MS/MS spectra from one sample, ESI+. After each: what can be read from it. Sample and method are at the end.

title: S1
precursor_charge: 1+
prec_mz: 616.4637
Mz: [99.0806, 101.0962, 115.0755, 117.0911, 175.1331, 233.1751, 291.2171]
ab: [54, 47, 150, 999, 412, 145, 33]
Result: PPG (10), CC(O)COC(C)COC(C)COC(C)COC(C)COC(C)COC(C)COC(C)COC(C)COC(C)CO or a close isomer (C30H62O11, [M+NH4]+). RT = 9.0 min.
Structure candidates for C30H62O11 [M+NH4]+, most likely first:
  PPG (10), CC(O)COC(C)COC(C)COC(C)COC(C)COC(C)COC(C)COC(C)COC(C)COC(C)CO 48%
  CC(O)COC(C)COC(C)COC(C)COC(C)COCC(C)OCC(C)OCC(C)OCC(C)OCC(C)O 10%
  not listed 42%
Annotated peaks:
  99.0806: C6H11O+
  101.0962: C6H13O+
  115.0755: C6H11O2+
  117.0911: C6H13O2+
  175.1331: C9H19O3+
  233.1751: C12H25O4+

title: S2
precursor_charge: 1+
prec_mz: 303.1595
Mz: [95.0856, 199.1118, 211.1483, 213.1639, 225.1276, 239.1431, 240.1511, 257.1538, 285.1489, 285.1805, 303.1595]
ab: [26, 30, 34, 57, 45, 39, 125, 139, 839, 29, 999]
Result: Ion formula C18H23O4+; adduct and structure open. RT = 9.1 min.
Annotated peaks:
  211.1483: C16H19+ (loss of C2H4O4)
  213.1639: C16H21+ (loss of C2H2O4)
  225.1276: C16H17O+ (loss of C2H6O3)
  239.1431: C17H19O+ (loss of CH2O2 + H2O)
  240.1511: C17H20O+•
  257.1538: C17H21O2+ (loss of CH2O2)
  285.1489: C18H21O3+ (loss of H2O)
  303.1595: precursor

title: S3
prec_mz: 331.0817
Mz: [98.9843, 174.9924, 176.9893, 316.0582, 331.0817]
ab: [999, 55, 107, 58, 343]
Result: No confident match or formula. RT = 9.3 min

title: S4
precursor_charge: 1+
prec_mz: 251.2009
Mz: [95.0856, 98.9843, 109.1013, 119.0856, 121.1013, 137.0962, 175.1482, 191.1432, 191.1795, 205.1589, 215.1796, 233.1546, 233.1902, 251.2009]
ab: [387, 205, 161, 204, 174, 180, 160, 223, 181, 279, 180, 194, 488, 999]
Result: C16H27O2+; most likely C16H26O2 as [M+H]+. No structure assigned. RT = 9.0 min.
Annotated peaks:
  95.0856: C7H11+
  109.1013: C8H13+
  119.0856: C9H11+
  121.1013: C9H13+
  137.0962: C9H13O+
  175.1482: C13H19+ (loss of C3H8O2)
  191.1432: C13H19O+ (loss of C3H8O)
  191.1795: C14H23+ (loss of C2H4O2)
  205.1589: C14H21O+ (loss of C2H6O)
  215.1796: C16H23+ (loss of 2 H2O)
  233.1902: C16H25O+ (loss of H2O)
  251.2009: precursor

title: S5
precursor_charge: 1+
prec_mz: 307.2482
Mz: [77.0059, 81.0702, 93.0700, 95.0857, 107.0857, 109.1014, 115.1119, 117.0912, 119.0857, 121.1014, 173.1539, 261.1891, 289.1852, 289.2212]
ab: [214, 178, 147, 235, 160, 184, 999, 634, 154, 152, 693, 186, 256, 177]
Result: C16H35O5+; most likely C16H34O5 as [M+H]+. No structure assigned. Likely class: Organooxygen compounds. RT = 9.0 min.
Structure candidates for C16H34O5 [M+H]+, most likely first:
  CCCCOCC(C)OCC(C)OCC(C)OCC(C)O 9%
  2-[2-[2-(2-butoxypropoxy)propoxy]propoxy]propan-1-ol, CCCCOC(C)COC(C)COC(C)COC(C)CO 3%
  not listed 88%
Annotated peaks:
  81.0702: C6H9+
  93.0700: C7H9+
  95.0857: C7H11+
  107.0857: C8H11+
  109.1014: C8H13+
  115.1119: C7H15O+
  117.0912: C6H13O2+
  119.0857: C9H11+
  121.1014: C9H13+
  173.1539: C10H21O2+

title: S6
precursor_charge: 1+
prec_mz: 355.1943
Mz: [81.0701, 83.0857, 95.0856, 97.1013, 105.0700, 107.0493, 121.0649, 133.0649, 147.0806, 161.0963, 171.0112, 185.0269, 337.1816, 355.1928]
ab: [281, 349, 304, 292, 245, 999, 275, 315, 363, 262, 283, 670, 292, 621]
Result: Best ion formula, uncertain: C19H31O4S+. RT = 8.8 min.
Annotated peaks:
  81.0701: C6H9+
  83.0857: C6H11+
  95.0856: C7H11+
  97.1013: C7H13+
  105.0700: C8H9+
  107.0493: C7H7O+
  121.0649: C8H9O+
  133.0649: C9H9O+
  147.0806: C10H11O+
  161.0963: C11H13O+
  171.0112: C7H7O3S+
  185.0269: C8H9O3S+
  355.1928: precursor

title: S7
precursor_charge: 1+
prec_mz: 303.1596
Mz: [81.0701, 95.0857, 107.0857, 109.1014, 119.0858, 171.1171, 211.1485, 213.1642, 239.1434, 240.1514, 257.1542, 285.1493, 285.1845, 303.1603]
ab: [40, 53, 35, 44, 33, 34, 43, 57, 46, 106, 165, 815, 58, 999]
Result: Ion formula C18H23O4+; adduct and structure open. RT = 9.2 min.
Annotated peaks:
  81.0701: C6H9+
  95.0857: C7H11+
  107.0857: C8H11+
  109.1014: C8H13+
  119.0858: C9H11+
  171.1171: C13H15+
  211.1485: C16H19+ (loss of C2H4O4)
  213.1642: C16H21+ (loss of C2H2O4)
  239.1434: C17H19O+ (loss of CH2O2 + H2O)
  240.1514: C17H20O+•
  257.1542: C17H21O2+ (loss of CH2O2)
  285.1493: C18H21O3+ (loss of H2O)
  303.1603: precursor

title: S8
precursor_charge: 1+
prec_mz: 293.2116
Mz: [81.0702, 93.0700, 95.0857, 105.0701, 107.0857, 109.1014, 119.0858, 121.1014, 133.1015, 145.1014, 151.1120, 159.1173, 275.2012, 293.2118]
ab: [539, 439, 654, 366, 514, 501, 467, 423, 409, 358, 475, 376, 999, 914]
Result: Ion formula C18H29O3+; adduct and structure open. RT = 9.3 min.
Annotated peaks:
  81.0702: C6H9+
  93.0700: C7H9+
  95.0857: C7H11+
  105.0701: C8H9+
  107.0857: C8H11+
  109.1014: C8H13+
  119.0858: C9H11+
  121.1014: C9H13+
  145.1014: C11H13+
  151.1120: C10H15O+
  159.1173: C12H15+
  275.2012: C18H27O2+ (loss of H2O)
  293.2118: precursor

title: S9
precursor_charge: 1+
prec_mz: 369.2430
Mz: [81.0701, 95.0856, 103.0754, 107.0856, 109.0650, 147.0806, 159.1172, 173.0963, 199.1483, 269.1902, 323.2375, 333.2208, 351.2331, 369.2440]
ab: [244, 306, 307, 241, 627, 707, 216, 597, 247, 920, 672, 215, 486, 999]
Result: Ion formula C24H33O3+; adduct and structure open. Likely class: Steroids and steroid derivatives. RT = 8.9 min.
Annotated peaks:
  81.0701: C6H9+
  95.0856: C7H11+
  103.0754: C5H11O2+
  107.0856: C8H11+
  109.0650: C7H9O+
  147.0806: C10H11O+
  159.1172: C12H15+
  173.0963: C12H13O+
  199.1483: C15H19+
  269.1902: C19H25O+
  323.2375: C23H31O+ (loss of CH2O2)
  333.2208: C24H29O+ (loss of 2 H2O)
  351.2331: C24H31O2+ (loss of H2O)
  369.2440: precursor

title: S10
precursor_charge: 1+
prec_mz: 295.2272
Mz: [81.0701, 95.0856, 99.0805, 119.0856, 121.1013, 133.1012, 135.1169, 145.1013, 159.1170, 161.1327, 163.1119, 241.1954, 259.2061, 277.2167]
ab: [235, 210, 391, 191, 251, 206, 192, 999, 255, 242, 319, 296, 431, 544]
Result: Ion formula C18H31O3+; adduct and structure open. RT = 8.8 min.
Annotated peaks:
  81.0701: C6H9+
  95.0856: C7H11+
  99.0805: C6H11O+
  119.0856: C9H11+
  121.1013: C9H13+
  135.1169: C10H15+
  145.1013: C11H13+
  159.1170: C12H15+
  161.1327: C12H17+
  163.1119: C11H15O+
  241.1954: C18H25+ (loss of 3 H2O)
  259.2061: C18H27O+ (loss of 2 H2O)
  277.2167: C18H29O2+ (loss of H2O)

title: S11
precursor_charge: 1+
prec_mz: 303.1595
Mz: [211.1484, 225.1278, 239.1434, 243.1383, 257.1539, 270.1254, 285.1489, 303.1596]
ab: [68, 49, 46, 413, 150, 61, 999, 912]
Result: Ion formula C18H23O4+; adduct and structure open. RT = 8.9 min.
Annotated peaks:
  211.1484: C16H19+ (loss of C2H4O4)
  225.1278: C16H17O+ (loss of C2H6O3)
  239.1434: C17H19O+ (loss of CH2O2 + H2O)
  243.1383: C16H19O2+ (loss of C2H4O2)
  257.1539: C17H21O2+ (loss of CH2O2)
  285.1489: C18H21O3+ (loss of H2O)
  303.1596: precursor

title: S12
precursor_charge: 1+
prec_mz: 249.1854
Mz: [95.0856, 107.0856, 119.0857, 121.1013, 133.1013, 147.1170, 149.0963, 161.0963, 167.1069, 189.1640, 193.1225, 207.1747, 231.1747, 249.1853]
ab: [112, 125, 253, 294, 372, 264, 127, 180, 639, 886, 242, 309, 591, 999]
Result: C16H25O2+; most likely C16H24O2 as [M+H]+. No structure assigned. RT = 9.3 min.
Annotated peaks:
  95.0856: C7H11+
  107.0856: C8H11+
  119.0857: C9H11+
  121.1013: C9H13+
  147.1170: C11H15+
  149.0963: C10H13O+
  161.0963: C11H13O+ (loss of C5H12O)
  167.1069: C10H15O2+ (loss of C6H10)
  189.1640: C14H21+ (loss of C2H4O2)
  193.1225: C12H17O2+ (loss of C4H8)
  207.1747: C14H23O+ (loss of C2H2O)
  231.1747: C16H23O+ (loss of H2O)
  249.1853: precursor

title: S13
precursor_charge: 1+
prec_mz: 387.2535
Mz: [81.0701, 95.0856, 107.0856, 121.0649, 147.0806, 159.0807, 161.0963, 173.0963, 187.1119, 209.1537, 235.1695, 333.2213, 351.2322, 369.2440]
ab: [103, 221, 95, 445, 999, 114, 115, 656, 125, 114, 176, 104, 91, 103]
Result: C24H35O4+; most likely C24H34O4 as [M+H]+. No structure assigned. Likely class: Steroids and steroid derivatives. RT = 9.0 min.
Structure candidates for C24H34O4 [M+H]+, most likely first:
  7alpha-Hydroxy-3-oxochola-1,4-dien-24-oic Acid, CC(CCC(=O)O)C1CCC2C3C(O)CC4=CC(=O)C=CC4(C)C3CCC12C 18%
  CC12C=CC(=O)C=C1CCC1C2CCC2(C)C(C(CO)CCC(=O)O)CCC12 6%
  not listed 76%
Annotated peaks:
  81.0701: C6H9+
  95.0856: C7H11+
  107.0856: C8H11+
  121.0649: C8H9O+
  147.0806: C10H11O+
  159.0807: C11H11O+
  161.0963: C11H13O+
  173.0963: C12H13O+
  187.1119: C13H15O+
  209.1537: C13H21O2+
  235.1695: C15H23O2+
  333.2213: C24H29O+ (loss of 3 H2O)
  351.2322: C24H31O2+ (loss of 2 H2O)
  369.2440: C24H33O3+ (loss of H2O)

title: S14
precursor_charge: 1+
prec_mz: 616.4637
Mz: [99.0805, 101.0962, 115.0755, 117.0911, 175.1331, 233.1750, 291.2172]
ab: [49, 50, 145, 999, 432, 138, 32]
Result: PPG (10), CC(O)COC(C)COC(C)COC(C)COC(C)COC(C)COC(C)COC(C)COC(C)COC(C)CO or a close isomer (C30H62O11, [M+NH4]+). Likely class: Organooxygen compounds. RT = 8.9 min.
Structure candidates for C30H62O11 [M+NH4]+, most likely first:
  PPG (10), CC(O)COC(C)COC(C)COC(C)COC(C)COC(C)COC(C)COC(C)COC(C)COC(C)CO 48%
  CC(O)COC(C)COC(C)COC(C)COC(C)COCC(C)OCC(C)OCC(C)OCC(C)OCC(C)O 10%
  not listed 42%
Annotated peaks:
  99.0805: C6H11O+
  101.0962: C6H13O+
  115.0755: C6H11O2+
  117.0911: C6H13O2+
  175.1331: C9H19O3+
  233.1750: C12H25O4+

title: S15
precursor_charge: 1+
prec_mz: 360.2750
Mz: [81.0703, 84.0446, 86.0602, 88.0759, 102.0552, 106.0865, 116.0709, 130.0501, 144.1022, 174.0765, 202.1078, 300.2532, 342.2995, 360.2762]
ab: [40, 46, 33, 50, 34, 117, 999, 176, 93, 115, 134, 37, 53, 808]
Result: Ion formula C19H38NO5+; adduct and structure open. Likely class: Carboxylic acids and derivatives. RT = 9.3 min.
Structure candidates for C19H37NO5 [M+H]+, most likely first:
  3-[2-carboxyethyl(3-decoxypropyl)amino]propanoic acid, CCCCCCCCCCOCCCN(CCC(=O)O)CCC(=O)O 30%
  CC(C)CCCCCCCOCCCN(CCC(=O)O)CCC(=O)O 15%
  not listed 55%
Annotated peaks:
  81.0703: C6H9+
  84.0446: C4H6NO+
  88.0759: C4H10NO+
  106.0865: C4H12NO2+
  116.0709: C5H10NO2+
  130.0501: C5H8NO3+
  144.1022: C7H14NO2+
  174.0765: C7H12NO4+
  202.1078: C9H16NO4+
  360.2762: precursor

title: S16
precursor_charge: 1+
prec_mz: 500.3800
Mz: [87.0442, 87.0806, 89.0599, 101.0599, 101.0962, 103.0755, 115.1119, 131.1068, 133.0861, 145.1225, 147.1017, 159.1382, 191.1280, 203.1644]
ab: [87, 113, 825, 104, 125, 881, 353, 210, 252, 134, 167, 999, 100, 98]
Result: C24H54NO9+; most likely C24H50O9 as [M+NH4]+. No structure assigned. Likely class: Organooxygen compounds. RT = 8.7 min.
Annotated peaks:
  87.0442: C4H7O2+
  87.0806: C5H11O+
  89.0599: C4H9O2+
  101.0599: C5H9O2+
  101.0962: C6H13O+
  103.0755: C5H11O2+
  115.1119: C7H15O+
  131.1068: C7H15O2+
  145.1225: C8H17O2+
  147.1017: C7H15O3+
  159.1382: C9H19O2+
  191.1280: C9H19O4+
  203.1644: C11H23O3+

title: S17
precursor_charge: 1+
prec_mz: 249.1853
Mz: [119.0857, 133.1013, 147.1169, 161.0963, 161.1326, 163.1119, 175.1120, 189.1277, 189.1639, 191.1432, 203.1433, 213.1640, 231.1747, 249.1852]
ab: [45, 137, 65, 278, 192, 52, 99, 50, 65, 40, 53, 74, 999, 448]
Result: C16H25O2+; most likely C16H24O2 as [M+H]+. No structure assigned. RT = 9.2 min.
Annotated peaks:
  119.0857: C9H11+
  147.1169: C11H15+
  161.0963: C11H13O+ (loss of C5H12O)
  161.1326: C12H17+ (loss of C4H8O2)
  163.1119: C11H15O+ (loss of C5H10O)
  175.1120: C12H15O+ (loss of C4H10O)
  189.1277: C13H17O+ (loss of C3H8O)
  189.1639: C14H21+ (loss of C2H4O2)
  203.1433: C14H19O+ (loss of C2H6O)
  213.1640: C16H21+ (loss of 2 H2O)
  231.1747: C16H23O+ (loss of H2O)
  249.1852: precursor

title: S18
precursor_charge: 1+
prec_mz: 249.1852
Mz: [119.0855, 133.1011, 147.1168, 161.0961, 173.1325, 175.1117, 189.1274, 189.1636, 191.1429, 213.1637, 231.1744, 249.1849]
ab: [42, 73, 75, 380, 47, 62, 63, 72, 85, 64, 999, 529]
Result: Ion formula C16H25O2+; adduct and structure open. RT = 9.1 min.
Annotated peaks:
  119.0855: C9H11+
  147.1168: C11H15+
  161.0961: C11H13O+ (loss of C5H12O)
  173.1325: C13H17+ (loss of C3H8O2)
  175.1117: C12H15O+ (loss of C4H10O)
  189.1274: C13H17O+ (loss of C3H8O)
  189.1636: C14H21+ (loss of C2H4O2)
  191.1429: C13H19O+ (loss of C3H6O)
  213.1637: C16H21+ (loss of 2 H2O)
  231.1744: C16H23O+ (loss of H2O)
  249.1849: precursor

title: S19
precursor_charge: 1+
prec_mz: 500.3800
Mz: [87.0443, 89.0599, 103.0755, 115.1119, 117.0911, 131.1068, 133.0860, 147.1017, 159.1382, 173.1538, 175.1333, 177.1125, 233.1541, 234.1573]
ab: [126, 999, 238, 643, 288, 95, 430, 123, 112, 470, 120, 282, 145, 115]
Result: C24H54NO9+; most likely C24H50O9 as [M+NH4]+. No structure assigned. Likely class: Organooxygen compounds. RT = 8.9 min.
Annotated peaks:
  87.0443: C4H7O2+
  89.0599: C4H9O2+
  103.0755: C5H11O2+
  115.1119: C7H15O+
  117.0911: C6H13O2+
  131.1068: C7H15O2+
  147.1017: C7H15O3+
  159.1382: C9H19O2+
  173.1538: C10H21O2+
  175.1333: C9H19O3+
  177.1125: C8H17O4+
  233.1541: C15H21O2+

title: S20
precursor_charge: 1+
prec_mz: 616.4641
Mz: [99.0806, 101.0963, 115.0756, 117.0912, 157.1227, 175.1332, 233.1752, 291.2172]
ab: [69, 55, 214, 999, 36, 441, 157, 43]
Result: PPG (10), CC(O)COC(C)COC(C)COC(C)COC(C)COC(C)COC(C)COC(C)COC(C)COC(C)CO or a close isomer (C30H62O11, [M+NH4]+). RT = 9.1 min.
Structure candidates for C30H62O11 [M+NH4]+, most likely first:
  PPG (10), CC(O)COC(C)COC(C)COC(C)COC(C)COC(C)COC(C)COC(C)COC(C)COC(C)CO 48%
  CC(O)COC(C)COC(C)COC(C)COC(C)COCC(C)OCC(C)OCC(C)OCC(C)OCC(C)O 10%
  not listed 42%
Annotated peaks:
  99.0806: C6H11O+
  101.0963: C6H13O+
  115.0756: C6H11O2+
  117.0912: C6H13O2+
  175.1332: C9H19O3+
  233.1752: C12H25O4+
  291.2172: C15H31O5+

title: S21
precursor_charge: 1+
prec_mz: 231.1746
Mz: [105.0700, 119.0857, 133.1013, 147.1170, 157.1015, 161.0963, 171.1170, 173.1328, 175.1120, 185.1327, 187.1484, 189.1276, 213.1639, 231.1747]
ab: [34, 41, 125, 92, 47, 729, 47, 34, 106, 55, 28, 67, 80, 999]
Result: Ion formula C16H23O+; adduct and structure open. RT = 9.1 min.
Annotated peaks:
  105.0700: C8H9+
  119.0857: C9H11+
  147.1170: C11H15+ (loss of C5H8O)
  157.1015: C12H13+ (loss of C4H10O)
  161.0963: C11H13O+ (loss of C5H10)
  171.1170: C13H15+ (loss of C3H8O)
  173.1328: C13H17+ (loss of C3H6O)
  175.1120: C12H15O+ (loss of C4H8)
  185.1327: C14H17+ (loss of C2H6O)
  189.1276: C13H17O+ (loss of C3H6)
  213.1639: C16H21+ (loss of H2O)
  231.1747: precursor

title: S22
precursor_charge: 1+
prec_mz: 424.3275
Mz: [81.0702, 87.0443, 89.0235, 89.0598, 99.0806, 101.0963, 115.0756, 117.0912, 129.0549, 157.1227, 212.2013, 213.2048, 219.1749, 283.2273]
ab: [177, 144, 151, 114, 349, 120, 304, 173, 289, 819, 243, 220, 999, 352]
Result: Ion formula C21H46NO7+; adduct and structure open. Likely class: Organooxygen compounds. RT = 9.2 min.
Annotated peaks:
  81.0702: C6H9+
  87.0443: C4H7O2+
  89.0235: C3H5O3+
  89.0598: C4H9O2+
  99.0806: C6H11O+
  101.0963: C6H13O+
  115.0756: C6H11O2+
  117.0912: C6H13O2+
  129.0549: C6H9O3+
  157.1227: C9H17O2+
  212.2013: C13H26NO+
  219.1749: C15H23O+

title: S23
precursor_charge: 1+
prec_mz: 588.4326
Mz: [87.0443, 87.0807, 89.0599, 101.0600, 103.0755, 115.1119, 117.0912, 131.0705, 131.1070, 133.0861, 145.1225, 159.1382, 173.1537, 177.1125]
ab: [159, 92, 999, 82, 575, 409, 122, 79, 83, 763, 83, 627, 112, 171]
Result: C28H62NO11+; most likely C28H58O11 as [M+NH4]+. No structure assigned. RT = 8.9 min.
Structure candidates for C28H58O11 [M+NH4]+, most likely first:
  CCC(C)COCCOCCOCCOCCOCCOCCOCCOCCOCCOCCOC(C)C 10%
  CCCCOCCOCCOCCOCCOCCOCCOCCOCCOCCOCCOCCCC 5%
  not listed 85%
Annotated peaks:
  87.0443: C4H7O2+
  87.0807: C5H11O+
  89.0599: C4H9O2+
  101.0600: C5H9O2+
  103.0755: C5H11O2+
  115.1119: C7H15O+
  117.0912: C6H13O2+
  131.0705: C6H11O3+
  131.1070: C7H15O2+
  145.1225: C8H17O2+
  159.1382: C9H19O2+
  173.1537: C10H21O2+
  177.1125: C8H17O4+

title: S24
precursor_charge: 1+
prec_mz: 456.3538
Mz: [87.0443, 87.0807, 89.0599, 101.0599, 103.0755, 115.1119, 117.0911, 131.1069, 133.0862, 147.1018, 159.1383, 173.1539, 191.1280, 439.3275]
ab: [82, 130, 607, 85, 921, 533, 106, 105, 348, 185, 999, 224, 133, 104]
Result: C22H50NO8+; most likely C22H46O8 as [M+NH4]+. No structure assigned. Likely class: Organooxygen compounds. RT = 8.9 min.
Annotated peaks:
  87.0443: C4H7O2+
  87.0807: C5H11O+
  89.0599: C4H9O2+
  101.0599: C5H9O2+
  103.0755: C5H11O2+
  115.1119: C7H15O+
  117.0911: C6H13O2+
  131.1069: C7H15O2+
  147.1018: C7H15O3+
  159.1383: C9H19O2+
  173.1539: C10H21O2+
  191.1280: C9H19O4+
  439.3275: C22H47O8+ (loss of NH3)

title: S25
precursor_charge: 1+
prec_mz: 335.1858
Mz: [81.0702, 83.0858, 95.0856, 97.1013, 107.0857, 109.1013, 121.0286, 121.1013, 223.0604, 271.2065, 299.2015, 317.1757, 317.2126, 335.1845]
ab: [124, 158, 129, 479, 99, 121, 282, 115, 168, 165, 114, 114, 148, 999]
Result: Ion formula C19H27O5+; adduct and structure open. RT = 8.9 min.
Annotated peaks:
  81.0702: C6H9+
  83.0858: C6H11+
  95.0856: C7H11+
  97.1013: C7H13+
  107.0857: C8H11+
  109.1013: C8H13+
  121.0286: C7H5O2+
  121.1013: C9H13+
  223.0604: C11H11O5+
  317.1757: C19H25O4+ (loss of H2O)
  335.1845: precursor

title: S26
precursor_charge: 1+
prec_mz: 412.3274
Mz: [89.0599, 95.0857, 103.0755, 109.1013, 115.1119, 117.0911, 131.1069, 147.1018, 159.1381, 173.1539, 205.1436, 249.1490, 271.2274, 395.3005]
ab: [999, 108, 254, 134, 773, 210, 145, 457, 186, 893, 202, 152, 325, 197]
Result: C20H46NO7+; most likely C20H42O7 as [M+NH4]+. No structure assigned. Likely class: Organooxygen compounds. RT = 8.9 min.
Structure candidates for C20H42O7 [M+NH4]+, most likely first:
  CCCCOCC(C)OCC(C)OCC(C)OCC(C)OCCOCCO (in silico) 9%
  CCCCOCCCOCCCOCCCOCCCOCCOCCO (in silico) 4%
  not listed 87%
Annotated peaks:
  89.0599: C4H9O2+
  95.0857: C7H11+
  103.0755: C5H11O2+
  109.1013: C8H13+
  115.1119: C7H15O+
  117.0911: C6H13O2+
  131.1069: C7H15O2+
  147.1018: C7H15O3+
  159.1381: C9H19O2+
  173.1539: C10H21O2+
  205.1436: C10H21O4+
  395.3005: C20H43O7+ (loss of NH3)

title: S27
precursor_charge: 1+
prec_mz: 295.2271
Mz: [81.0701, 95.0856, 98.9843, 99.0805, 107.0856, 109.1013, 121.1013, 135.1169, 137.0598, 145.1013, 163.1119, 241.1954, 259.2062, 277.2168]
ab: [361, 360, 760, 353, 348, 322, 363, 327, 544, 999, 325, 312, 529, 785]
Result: Ion formula C18H31O3+; adduct and structure open. RT = 8.9 min.
Annotated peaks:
  81.0701: C6H9+
  95.0856: C7H11+
  99.0805: C6H11O+
  107.0856: C8H11+
  109.1013: C8H13+
  121.1013: C9H13+
  135.1169: C10H15+
  137.0598: C8H9O2+
  145.1013: C11H13+
  163.1119: C11H15O+
  241.1954: C18H25+ (loss of 3 H2O)
  259.2062: C18H27O+ (loss of 2 H2O)
  277.2168: C18H29O2+ (loss of H2O)

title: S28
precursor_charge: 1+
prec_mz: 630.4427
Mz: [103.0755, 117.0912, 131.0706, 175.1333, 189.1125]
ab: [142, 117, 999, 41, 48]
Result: C30H64NO12+; most likely C30H60O12 as [M+NH4]+. No structure assigned. RT = 9.1 min.
Structure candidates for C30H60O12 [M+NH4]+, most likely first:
  CC(O)COC(C)COC(C)COC(C)COC(C)COC(C)COC(C)COC(C)COC(C)COC(C)C(=O)O (in silico) 9%
  CC(O)COC(C)COC(C)COC(C)COC(C)COC(C)COC(C)COC(C)COC(C)COCCC(=O)O 6%
  not listed 85%
Annotated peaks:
  103.0755: C5H11O2+
  117.0912: C6H13O2+
  131.0706: C6H11O3+
  175.1333: C9H19O3+
  189.1125: C9H17O4+

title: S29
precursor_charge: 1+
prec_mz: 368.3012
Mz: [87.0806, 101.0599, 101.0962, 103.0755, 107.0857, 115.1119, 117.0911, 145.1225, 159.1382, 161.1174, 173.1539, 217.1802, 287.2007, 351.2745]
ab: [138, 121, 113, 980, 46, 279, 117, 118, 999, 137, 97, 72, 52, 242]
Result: C18H42NO6+; most likely C18H38O6 as [M+NH4]+. No structure assigned. RT = 8.8 min.
Annotated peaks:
  87.0806: C5H11O+
  101.0599: C5H9O2+
  101.0962: C6H13O+
  103.0755: C5H11O2+
  107.0857: C8H11+
  115.1119: C7H15O+
  117.0911: C6H13O2+
  145.1225: C8H17O2+
  159.1382: C9H19O2+
  161.1174: C8H17O3+
  173.1539: C10H21O2+
  351.2745: C18H39O6+ (loss of NH3)

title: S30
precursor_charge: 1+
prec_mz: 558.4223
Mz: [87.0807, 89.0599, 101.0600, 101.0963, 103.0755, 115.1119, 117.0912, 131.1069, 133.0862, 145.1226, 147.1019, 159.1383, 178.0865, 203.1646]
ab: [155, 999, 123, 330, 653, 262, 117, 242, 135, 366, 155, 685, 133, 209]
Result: C27H60NO10+; most likely C27H56O10 as [M+NH4]+. No structure assigned. Likely class: Organooxygen compounds. RT = 9.3 min.
Structure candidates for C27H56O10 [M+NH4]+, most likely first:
  CCCCCOCCOCCOCCOCCOCCOCCOCCOCCOCCOCCCC 11%
  not listed 89%
Annotated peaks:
  87.0807: C5H11O+
  89.0599: C4H9O2+
  101.0600: C5H9O2+
  101.0963: C6H13O+
  103.0755: C5H11O2+
  115.1119: C7H15O+
  117.0912: C6H13O2+
  131.1069: C7H15O2+
  145.1226: C8H17O2+
  147.1019: C7H15O3+
  159.1383: C9H19O2+
  178.0865: C10H12NO2+
  203.1646: C11H23O3+

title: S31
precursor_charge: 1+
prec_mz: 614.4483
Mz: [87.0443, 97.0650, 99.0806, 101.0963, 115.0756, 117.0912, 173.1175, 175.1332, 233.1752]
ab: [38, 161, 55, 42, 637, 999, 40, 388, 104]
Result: C30H64NO11+; most likely C30H60O11 as [M+NH4]+. No structure assigned. Likely class: Organooxygen compounds. RT = 9.3 min.
Structure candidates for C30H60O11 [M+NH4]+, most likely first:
  CC(O)COC(C)COC(C)COC(C)COC(C)COC(C)COC(C)COC(C)COC(C)COCC1CO1 (in silico) 14%
  CC(CO)OCC(C)OCC(C)OCC(C)OCC(C)OCC(C)OCC(C)OCC(C)OCC(C)OCC1CO1 (in silico) 3%
  not listed 83%
Annotated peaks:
  97.0650: C6H9O+
  99.0806: C6H11O+
  101.0963: C6H13O+
  115.0756: C6H11O2+
  117.0912: C6H13O2+
  175.1332: C9H19O3+
  233.1752: C12H25O4+

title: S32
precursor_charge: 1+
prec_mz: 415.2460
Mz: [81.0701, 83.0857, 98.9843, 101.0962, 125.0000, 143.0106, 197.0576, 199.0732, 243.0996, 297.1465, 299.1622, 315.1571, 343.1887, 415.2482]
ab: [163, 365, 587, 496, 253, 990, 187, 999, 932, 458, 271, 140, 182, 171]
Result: C18H39O8P, [M+H]+: CCCCOCCOP(=O)(OCCOCCCC)OCCOCCC(C)O or an isomer (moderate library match). RT = 9.0 min.
Annotated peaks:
  81.0701: C6H9+
  83.0857: C6H11+
  98.9843: H4O4P+
  101.0962: C6H13O+
  125.0000: C2H6O4P+
  143.0106: C2H8O5P+
  197.0576: C6H14O5P+
  199.0732: C6H16O5P+
  243.0996: C8H20O6P+
  297.1465: C12H26O6P+
  299.1622: C12H28O6P+
  315.1571: C12H28O7P+
  343.1887: C14H32O7P+ (loss of C4H8O)
  415.2482: precursor

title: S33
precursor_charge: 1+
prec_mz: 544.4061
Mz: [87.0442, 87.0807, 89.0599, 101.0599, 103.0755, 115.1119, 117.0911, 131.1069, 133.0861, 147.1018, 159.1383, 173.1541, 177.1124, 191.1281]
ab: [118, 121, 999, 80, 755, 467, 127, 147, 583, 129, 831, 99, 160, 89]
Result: C26H58NO10+; most likely C26H54O10 as [M+NH4]+. No structure assigned. Likely class: Organooxygen compounds. RT = 8.8 min.
Annotated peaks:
  87.0442: C4H7O2+
  87.0807: C5H11O+
  89.0599: C4H9O2+
  101.0599: C5H9O2+
  103.0755: C5H11O2+
  115.1119: C7H15O+
  117.0911: C6H13O2+
  131.1069: C7H15O2+
  147.1018: C7H15O3+
  159.1383: C9H19O2+
  173.1541: C10H21O2+
  177.1124: C8H17O4+
  191.1281: C9H19O4+

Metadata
Source given for the study: environmental samples
MS platform: Q Exactive
This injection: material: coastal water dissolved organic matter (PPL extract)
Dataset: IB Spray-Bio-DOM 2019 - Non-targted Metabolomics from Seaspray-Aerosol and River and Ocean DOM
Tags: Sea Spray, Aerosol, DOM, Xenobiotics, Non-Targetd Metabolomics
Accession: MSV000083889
